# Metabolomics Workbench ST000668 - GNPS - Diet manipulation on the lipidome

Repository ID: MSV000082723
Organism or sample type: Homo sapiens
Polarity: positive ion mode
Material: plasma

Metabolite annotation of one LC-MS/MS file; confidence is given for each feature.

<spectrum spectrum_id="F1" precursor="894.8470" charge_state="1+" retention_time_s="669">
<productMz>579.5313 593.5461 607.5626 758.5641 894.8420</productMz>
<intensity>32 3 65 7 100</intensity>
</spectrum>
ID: [M+NH4]+ of TG 53:0, C56H108O6 (rule-based lipid annotation). Sum composition; the individual chains are not resolved.
Assigned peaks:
  894.8420 C56H112NO6+ (precursor)
  607.5626 C39H75O4+
  593.5461 C38H73O4+
  579.5313 C37H71O4+

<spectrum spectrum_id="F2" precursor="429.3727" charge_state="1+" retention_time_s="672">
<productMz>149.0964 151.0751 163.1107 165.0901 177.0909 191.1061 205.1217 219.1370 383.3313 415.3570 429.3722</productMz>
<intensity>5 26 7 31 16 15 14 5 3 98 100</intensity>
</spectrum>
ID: The ion is C29H49O2+.
Assigned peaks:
  429.3722 C29H49O2+ (precursor)
  415.3570 C28H47O2+ (CH2 lost)
  219.1370 C14H19O2+
  205.1217 C13H17O2+
  191.1061 C12H15O2+
  177.0909 C11H13O2+
  165.0901 C10H13O2+
  163.1107 C11H15O+
  151.0751 C9H11O2+
  149.0964 C10H13O+

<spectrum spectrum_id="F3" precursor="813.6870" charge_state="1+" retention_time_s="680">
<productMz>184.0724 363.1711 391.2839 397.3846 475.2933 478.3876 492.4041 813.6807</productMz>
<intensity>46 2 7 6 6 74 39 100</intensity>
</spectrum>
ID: [M+H]+ of SM 42:2;O2, C47H93N2O6P (rule-based lipid annotation).
Assigned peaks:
  813.6807 C47H94N2O6P+ (precursor)
  475.2933 C23H44N2O6P+
  397.3846 C29H49+
  184.0724 C5H15NO4P+
